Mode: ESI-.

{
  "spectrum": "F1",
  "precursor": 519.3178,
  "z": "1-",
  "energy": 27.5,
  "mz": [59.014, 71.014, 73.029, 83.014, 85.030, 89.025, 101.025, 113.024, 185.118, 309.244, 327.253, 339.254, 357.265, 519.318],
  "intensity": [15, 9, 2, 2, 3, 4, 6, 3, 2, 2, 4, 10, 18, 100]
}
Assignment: Ion formula C26H47O10-; adduct and structure open.
Assigned peaks: 519.318 = C26H47O10- precursor; 357.265 = C20H37O5-; 339.254 = C20H35O4-; 309.244 = C19H33O3-; 185.118 = C10H17O3-; 113.024 = C5H5O3-; 101.025 = C4H5O3-; 89.025 = C3H5O3-; 85.030 = C4H5O2-; 83.014 = C4H3O2-; 73.029 = C3H5O2-; 71.014 = C3H3O2-; 59.014 = C2H3O2-

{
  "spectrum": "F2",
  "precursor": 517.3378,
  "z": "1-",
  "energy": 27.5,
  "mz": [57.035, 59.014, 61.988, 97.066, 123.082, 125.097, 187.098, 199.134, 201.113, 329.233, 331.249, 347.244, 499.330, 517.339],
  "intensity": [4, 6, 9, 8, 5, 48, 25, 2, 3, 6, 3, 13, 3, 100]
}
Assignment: The ion is best explained as C27H49O9-.
Assigned peaks: 517.339 = C27H49O9- precursor; 499.330 = C27H47O8-; 347.244 = C18H35O6-; 331.249 = C18H35O5-; 199.134 = C11H19O3-; 187.098 = C9H15O4-; 125.097 = C8H13O-; 123.082 = C8H11O-; 97.066 = C6H9O-; 59.014 = C2H3O2-; 57.035 = C3H5O-

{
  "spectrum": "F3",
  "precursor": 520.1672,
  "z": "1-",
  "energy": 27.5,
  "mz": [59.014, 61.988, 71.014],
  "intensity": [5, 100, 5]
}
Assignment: Precursor ion composition C21H30NO14-; no structure assigned.
Assigned peaks: 71.014 = C3H3O2-; 59.014 = C2H3O2-

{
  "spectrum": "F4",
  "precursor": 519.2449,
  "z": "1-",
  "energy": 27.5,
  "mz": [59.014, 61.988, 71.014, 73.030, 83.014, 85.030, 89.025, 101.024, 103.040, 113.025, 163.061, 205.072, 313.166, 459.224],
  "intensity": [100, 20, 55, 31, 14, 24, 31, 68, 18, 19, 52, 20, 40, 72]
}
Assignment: Ion formula C24H39O12-; adduct and structure open.
Assigned peaks: 459.224 = C22H35O10-; 313.166 = C16H25O6-; 205.072 = C8H13O6-; 163.061 = C6H11O5-; 113.025 = C5H5O3-; 103.040 = C4H7O3-; 101.024 = C4H5O3-; 89.025 = C3H5O3-; 85.030 = C4H5O2-; 83.014 = C4H3O2-; 73.030 = C3H5O2-; 71.014 = C3H3O2-; 59.014 = C2H3O2-

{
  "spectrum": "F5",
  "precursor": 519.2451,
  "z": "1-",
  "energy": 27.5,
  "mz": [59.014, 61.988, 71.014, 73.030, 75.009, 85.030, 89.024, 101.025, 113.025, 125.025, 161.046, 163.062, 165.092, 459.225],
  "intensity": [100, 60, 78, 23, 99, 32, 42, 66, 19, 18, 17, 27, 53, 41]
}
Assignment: Ion formula C24H39O12-; adduct and structure open.
Assigned peaks: 459.225 = C22H35O10-; 165.092 = C10H13O2-; 163.062 = C6H11O5-; 161.046 = C6H9O5-; 125.025 = C6H5O3-; 113.025 = C5H5O3-; 101.025 = C4H5O3-; 89.024 = C3H5O3-; 85.030 = C4H5O2-; 75.009 = C2H3O3-; 73.030 = C3H5O2-; 71.014 = C3H3O2-; 59.014 = C2H3O2-

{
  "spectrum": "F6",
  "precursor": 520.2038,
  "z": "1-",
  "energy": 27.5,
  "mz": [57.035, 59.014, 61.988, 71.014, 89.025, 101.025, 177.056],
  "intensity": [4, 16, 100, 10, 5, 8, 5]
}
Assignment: The ion is best explained as C22H34NO13-.
Assigned peaks: 177.056 = C10H9O3-; 101.025 = C4H5O3-; 89.025 = C3H5O3-; 71.014 = C3H3O2-; 59.014 = C2H3O2-; 57.035 = C3H5O-

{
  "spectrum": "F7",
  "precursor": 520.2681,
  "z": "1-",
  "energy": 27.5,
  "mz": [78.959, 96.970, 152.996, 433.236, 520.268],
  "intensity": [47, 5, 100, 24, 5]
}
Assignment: Ion C24H43NO9P-, likely [M-H]- of C24H44NO9P; structure open.
Assigned peaks: 520.268 = C24H43NO9P- precursor; 433.236 = C21H38O7P-; 152.996 = C3H6O5P-; 96.970 = H2O4P-; 78.959 = O3P-

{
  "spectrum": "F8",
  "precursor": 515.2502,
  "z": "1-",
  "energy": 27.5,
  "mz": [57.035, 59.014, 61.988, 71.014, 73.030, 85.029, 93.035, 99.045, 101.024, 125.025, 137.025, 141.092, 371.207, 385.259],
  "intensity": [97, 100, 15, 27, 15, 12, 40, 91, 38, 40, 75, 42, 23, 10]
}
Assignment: Ion formula C25H39O11-; adduct and structure open. Class: Saccharolipids.
Assigned peaks: 141.092 = C8H13O2-; 137.025 = C7H5O3-; 125.025 = C6H5O3-; 101.024 = C4H5O3-; 99.045 = C5H7O2-; 93.035 = C6H5O-; 85.029 = C4H5O2-; 73.030 = C3H5O2-; 71.014 = C3H3O2-; 59.014 = C2H3O2-; 57.035 = C3H5O-

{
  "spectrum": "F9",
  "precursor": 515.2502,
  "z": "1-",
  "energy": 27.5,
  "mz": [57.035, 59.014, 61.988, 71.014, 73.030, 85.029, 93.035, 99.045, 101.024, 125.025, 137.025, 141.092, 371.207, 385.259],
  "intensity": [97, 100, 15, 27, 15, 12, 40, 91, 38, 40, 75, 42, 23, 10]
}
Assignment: Ion formula C25H39O11-; adduct and structure open.
Assigned peaks: 141.092 = C8H13O2-; 137.025 = C7H5O3-; 125.025 = C6H5O3-; 101.024 = C4H5O3-; 99.045 = C5H7O2-; 93.035 = C6H5O-; 85.029 = C4H5O2-; 73.030 = C3H5O2-; 71.014 = C3H3O2-; 59.014 = C2H3O2-; 57.035 = C3H5O-

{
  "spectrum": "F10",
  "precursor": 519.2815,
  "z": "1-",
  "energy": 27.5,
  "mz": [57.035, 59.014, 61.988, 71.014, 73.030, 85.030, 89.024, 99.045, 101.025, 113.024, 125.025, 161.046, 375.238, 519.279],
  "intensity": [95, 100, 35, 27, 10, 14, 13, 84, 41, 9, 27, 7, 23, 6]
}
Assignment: Ion formula C25H43O11-; adduct and structure open.
Assigned peaks: 519.279 = C25H43O11- precursor; 161.046 = C6H9O5-; 125.025 = C6H5O3-; 113.024 = C5H5O3-; 101.025 = C4H5O3-; 99.045 = C5H7O2-; 89.024 = C3H5O3-; 85.030 = C4H5O2-; 73.030 = C3H5O2-; 71.014 = C3H3O2-; 59.014 = C2H3O2-; 57.035 = C3H5O-

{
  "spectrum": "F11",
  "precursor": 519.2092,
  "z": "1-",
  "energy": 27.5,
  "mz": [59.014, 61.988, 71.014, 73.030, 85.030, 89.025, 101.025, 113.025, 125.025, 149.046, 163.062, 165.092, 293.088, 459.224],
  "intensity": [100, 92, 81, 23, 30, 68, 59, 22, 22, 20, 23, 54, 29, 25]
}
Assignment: Ion formula C23H35O13-; adduct and structure open.
Assigned peaks: 293.088 = C11H17O9-; 165.092 = C10H13O2-; 163.062 = C6H11O5-; 149.046 = C5H9O5-; 125.025 = C6H5O3-; 113.025 = C5H5O3-; 101.025 = C4H5O3-; 89.025 = C3H5O3-; 85.030 = C4H5O2-; 73.030 = C3H5O2-; 71.014 = C3H3O2-; 59.014 = C2H3O2-

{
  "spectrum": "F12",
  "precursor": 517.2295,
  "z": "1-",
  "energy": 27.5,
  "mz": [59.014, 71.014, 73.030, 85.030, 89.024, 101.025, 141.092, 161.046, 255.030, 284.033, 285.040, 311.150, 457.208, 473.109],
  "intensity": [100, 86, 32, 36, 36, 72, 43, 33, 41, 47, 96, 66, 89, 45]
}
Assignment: Ion formula C24H37O12-; adduct and structure open.
Assigned peaks: 457.208 = C22H33O10-; 311.150 = C16H23O6-; 284.033 = C15H8O6-•; 161.046 = C6H9O5-; 141.092 = C8H13O2-; 101.025 = C4H5O3-; 89.024 = C3H5O3-; 85.030 = C4H5O2-; 73.030 = C3H5O2-; 71.014 = C3H3O2-; 59.014 = C2H3O2-

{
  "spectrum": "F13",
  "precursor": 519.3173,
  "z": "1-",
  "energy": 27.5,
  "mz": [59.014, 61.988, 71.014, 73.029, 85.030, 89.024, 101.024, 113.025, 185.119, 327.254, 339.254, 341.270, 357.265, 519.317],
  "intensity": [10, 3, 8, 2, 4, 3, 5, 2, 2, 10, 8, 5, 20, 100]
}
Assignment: Ion formula C26H47O10-; adduct and structure open.
Assigned peaks: 519.317 = C26H47O10- precursor; 357.265 = C20H37O5-; 341.270 = C20H37O4-; 327.254 = C19H35O4-; 185.119 = C10H17O3-; 113.025 = C5H5O3-; 101.024 = C4H5O3-; 89.024 = C3H5O3-; 85.030 = C4H5O2-; 73.029 = C3H5O2-; 71.014 = C3H3O2-; 59.014 = C2H3O2-

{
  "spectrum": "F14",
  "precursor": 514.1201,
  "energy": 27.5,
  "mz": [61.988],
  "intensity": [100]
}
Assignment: Unknown.

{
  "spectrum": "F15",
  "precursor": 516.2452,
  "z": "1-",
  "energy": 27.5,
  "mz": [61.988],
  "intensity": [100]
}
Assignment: Ion formula probably C24H38NO11-.

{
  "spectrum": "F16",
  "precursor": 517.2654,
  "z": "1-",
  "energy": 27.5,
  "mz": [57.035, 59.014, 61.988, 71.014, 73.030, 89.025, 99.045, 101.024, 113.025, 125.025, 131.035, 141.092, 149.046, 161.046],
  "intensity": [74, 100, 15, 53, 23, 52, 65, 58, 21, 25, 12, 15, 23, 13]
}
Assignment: Ion formula C25H41O11-; adduct and structure open.
Assigned peaks: 161.046 = C6H9O5-; 149.046 = C5H9O5-; 141.092 = C8H13O2-; 131.035 = C5H7O4-; 125.025 = C6H5O3-; 113.025 = C5H5O3-; 101.024 = C4H5O3-; 99.045 = C5H7O2-; 89.025 = C3H5O3-; 73.030 = C3H5O2-; 71.014 = C3H3O2-; 59.014 = C2H3O2-; 57.035 = C3H5O-

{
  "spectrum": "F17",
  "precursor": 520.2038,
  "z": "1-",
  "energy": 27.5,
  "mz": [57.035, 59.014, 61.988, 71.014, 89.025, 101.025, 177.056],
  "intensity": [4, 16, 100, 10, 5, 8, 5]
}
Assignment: Level 4: C22H34NO13-.
Assigned peaks: 177.056 = C10H9O3-; 101.025 = C4H5O3-; 89.025 = C3H5O3-; 71.014 = C3H3O2-; 59.014 = C2H3O2-; 57.035 = C3H5O-

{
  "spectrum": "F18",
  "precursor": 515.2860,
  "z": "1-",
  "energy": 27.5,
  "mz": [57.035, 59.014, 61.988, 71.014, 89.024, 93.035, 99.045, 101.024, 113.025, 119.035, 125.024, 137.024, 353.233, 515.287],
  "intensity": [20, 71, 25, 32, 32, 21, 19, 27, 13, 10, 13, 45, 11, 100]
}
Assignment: Ion formula C26H43O10-; adduct and structure open.
Assigned peaks: 515.287 = C26H43O10- precursor; 353.233 = C20H33O5-; 137.024 = C7H5O3-; 125.024 = C6H5O3-; 119.035 = C4H7O4-; 113.025 = C5H5O3-; 101.024 = C4H5O3-; 99.045 = C5H7O2-; 93.035 = C6H5O-; 89.024 = C3H5O3-; 71.014 = C3H3O2-; 59.014 = C2H3O2-; 57.035 = C3H5O-

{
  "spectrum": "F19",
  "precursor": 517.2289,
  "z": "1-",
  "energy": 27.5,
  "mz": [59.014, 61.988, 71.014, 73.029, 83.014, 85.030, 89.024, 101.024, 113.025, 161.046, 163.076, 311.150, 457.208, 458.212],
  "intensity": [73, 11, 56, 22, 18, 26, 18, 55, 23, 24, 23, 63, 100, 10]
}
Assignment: Ion formula C24H37O12-; adduct and structure open.
Assigned peaks: 457.208 = C22H33O10-; 311.150 = C16H23O6-; 163.076 = C10H11O2-; 161.046 = C6H9O5-; 113.025 = C5H5O3-; 101.024 = C4H5O3-; 89.024 = C3H5O3-; 85.030 = C4H5O2-; 83.014 = C4H3O2-; 73.029 = C3H5O2-; 71.014 = C3H3O2-; 59.014 = C2H3O2-

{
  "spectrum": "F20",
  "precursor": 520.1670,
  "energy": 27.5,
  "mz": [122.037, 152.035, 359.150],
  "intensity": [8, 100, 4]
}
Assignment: Unknown.

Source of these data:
Study organism: Laurus nobilis
MS platform: Q Exactive
Dataset: Reference metabolome of Laurus nobilis, several tissues, redundant spectra removed
